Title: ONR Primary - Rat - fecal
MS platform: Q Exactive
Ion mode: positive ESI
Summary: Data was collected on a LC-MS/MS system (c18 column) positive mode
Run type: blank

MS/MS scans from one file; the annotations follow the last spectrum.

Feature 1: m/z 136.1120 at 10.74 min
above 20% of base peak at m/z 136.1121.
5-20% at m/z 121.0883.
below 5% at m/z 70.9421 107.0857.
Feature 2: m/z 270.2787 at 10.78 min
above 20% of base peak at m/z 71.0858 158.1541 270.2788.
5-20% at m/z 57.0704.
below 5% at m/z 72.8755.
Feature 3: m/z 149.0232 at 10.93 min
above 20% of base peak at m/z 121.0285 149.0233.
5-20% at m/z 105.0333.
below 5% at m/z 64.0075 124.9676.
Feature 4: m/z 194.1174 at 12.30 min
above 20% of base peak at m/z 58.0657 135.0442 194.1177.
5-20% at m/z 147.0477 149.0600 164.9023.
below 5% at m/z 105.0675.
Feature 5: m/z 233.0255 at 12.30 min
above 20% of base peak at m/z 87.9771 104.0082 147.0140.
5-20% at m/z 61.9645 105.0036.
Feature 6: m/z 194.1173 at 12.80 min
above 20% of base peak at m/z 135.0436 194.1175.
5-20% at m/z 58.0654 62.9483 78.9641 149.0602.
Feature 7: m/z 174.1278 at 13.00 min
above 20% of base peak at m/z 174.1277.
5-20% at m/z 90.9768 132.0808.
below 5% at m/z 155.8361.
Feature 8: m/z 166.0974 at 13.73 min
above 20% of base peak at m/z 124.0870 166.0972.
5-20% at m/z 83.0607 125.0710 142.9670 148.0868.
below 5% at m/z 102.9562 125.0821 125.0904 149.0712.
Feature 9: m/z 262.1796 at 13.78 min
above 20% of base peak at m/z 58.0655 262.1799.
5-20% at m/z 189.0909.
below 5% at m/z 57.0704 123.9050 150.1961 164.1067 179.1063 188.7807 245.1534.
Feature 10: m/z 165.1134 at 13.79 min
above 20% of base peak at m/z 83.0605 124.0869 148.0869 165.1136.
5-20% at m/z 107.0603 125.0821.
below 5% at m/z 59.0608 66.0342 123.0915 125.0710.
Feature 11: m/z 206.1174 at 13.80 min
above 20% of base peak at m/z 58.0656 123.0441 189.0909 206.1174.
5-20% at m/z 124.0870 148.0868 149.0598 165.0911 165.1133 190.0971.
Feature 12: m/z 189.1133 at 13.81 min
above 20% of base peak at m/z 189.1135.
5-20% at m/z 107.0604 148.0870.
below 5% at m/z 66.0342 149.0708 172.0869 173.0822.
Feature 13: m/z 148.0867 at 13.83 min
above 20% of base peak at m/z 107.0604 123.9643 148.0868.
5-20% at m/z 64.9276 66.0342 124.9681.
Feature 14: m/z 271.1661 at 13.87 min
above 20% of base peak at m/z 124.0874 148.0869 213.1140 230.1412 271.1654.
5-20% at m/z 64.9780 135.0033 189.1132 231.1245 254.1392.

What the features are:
1 (136.1120): The ion is C9H14N+.
Annotated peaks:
107.0857 C8H11+ (CH3N lost)
121.0883 C8H11N+•
136.1121 precursor
2 (270.2787): C17H36NO+; most likely C17H35NO as [M+H]+. No structure assigned.
Structure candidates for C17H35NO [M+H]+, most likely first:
N,N-bis(2-ethylhexyl)formamide, CCCCC(CC)CN(C=O)CC(CC)CCCC (0.15)
N,N-dioctylformamide, CCCCCCCCN(C=O)CCCCCCCC (0.06)
N-octylnonanamide, CCCCCCCCNC(=O)CCCCCCCC (0.04)
other (0.75)
Annotated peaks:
57.0704 C4H9+
71.0858 C5H11+
158.1541 C9H20NO+
270.2788 precursor
3 (149.0232): The ion is C8H5O3+.
Annotated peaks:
105.0333 C7H5O+ (CO2 lost)
121.0285 C7H5O2+ (CO lost)
149.0233 precursor
4 (194.1174): C11H16NO2+; most likely C11H15NO2 as [M+H]+. No structure assigned.
Annotated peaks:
58.0657 C3H8N+
135.0442 C8H7O2+ (C3H9N lost)
149.0600 C9H9O2+ (C2H7N lost)
194.1177 precursor
5 (233.0255): Unassigned.
6 (194.1173): C11H16NO2+; most likely C11H15NO2 as [M+H]+. No structure assigned.
Structure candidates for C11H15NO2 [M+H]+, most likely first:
1,3-Benzodioxolylbutanamine, CCC(N)Cc1ccc2c(c1)OCO2 (0.09)
CNC(C)Cc1cccc(C(=O)O)c1 (in silico) (0.03)
other (0.88)
Annotated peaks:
58.0654 C3H8N+
135.0436 C8H7O2+ (C3H9N lost)
149.0602 C9H9O2+ (C2H7N lost)
194.1175 precursor
7 (174.1278): C12H16N+; most likely C12H15N as [M+H]+. No structure assigned.
Annotated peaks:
132.0808 C9H10N+ (C3H6 lost)
174.1277 precursor
8 (166.0974): C8H12N3O+; most likely C8H11N3O as [M+H]+. No structure assigned.
Structure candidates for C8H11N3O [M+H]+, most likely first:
N-(2,5-dimethylpyrimidin-4-yl)acetamide, CC(=O)Nc1nc(C)ncc1C (in silico) (0.09)
CC(=O)Nc1cnc(C)nc1C (in silico) (0.04)
CC(=O)Nc1nc(C)cnc1C (in silico) (0.04)
other (0.83)
Annotated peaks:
83.0607 C4H7N2+ (C4H5NO lost)
124.0870 C6H10N3+ (C2H2O lost)
125.0710 C6H9N2O+ (C2H3N lost)
148.0868 C8H10N3+ (H2O lost)
149.0712 C8H9N2O+ (NH3 lost)
166.0972 precursor
9 (262.1796): The ion is C16H24NO2+.
Annotated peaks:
57.0704 C4H9+
58.0655 C3H8N+
164.1067 C10H14NO+ (C6H10O lost)
179.1063 C11H15O2+ (C5H9N lost)
189.0909 C12H13O2+ (C4H11N lost)
245.1534 C16H21O2+ (NH3 lost)
262.1799 precursor
10 (165.1134): The ion is C8H13N4+.
Annotated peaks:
59.0608 C2H7N2+
66.0342 C4H4N+ (C4H9N3 lost)
83.0605 C4H7N2+ (C4H6N2 lost)
107.0603 C6H7N2+ (C2H6N2 lost)
123.0915 C7H11N2+ (CH2N2 lost)
124.0869 C6H10N3+ (C2H3N lost)
125.0821 C5H9N4+ (C3H4 lost)
148.0869 C8H10N3+ (NH3 lost)
165.1136 precursor
11 (206.1174): The ion is C12H16NO2+.
Annotated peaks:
58.0656 C3H8N+
123.0441 C7H7O2+ (C5H9N lost)
149.0598 C9H9O2+ (C3H7N lost)
165.0911 C10H13O2+ (C2H3N lost)
189.0909 C12H13O2+ (NH3 lost)
206.1174 precursor
12 (189.1133): The ion is C10H13N4+.
Annotated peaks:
66.0342 C4H4N+
107.0604 C6H7N2+ (C4H6N2 lost)
148.0870 C8H10N3+ (C2H3N lost)
172.0869 C10H10N3+ (NH3 lost)
173.0822 C9H9N4+ (CH4 lost)
189.1135 precursor
13 (148.0867): The ion is C8H10N3+.
Annotated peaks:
66.0342 C4H4N+ (C4H6N2 lost)
107.0604 C6H7N2+ (C2H3N lost)
148.0868 precursor
14 (271.1661): The ion is C14H19N6+. This ion alone may not settle the call.
Annotated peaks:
124.0874 C6H10N3+
148.0869 C8H10N3+
189.1132 C10H13N4+ (C4H6N2 lost)
213.1140 C12H13N4+ (C2H6N2 lost)
230.1412 C12H16N5+ (C2H3N lost)
254.1392 C14H16N5+ (NH3 lost)
271.1654 precursor
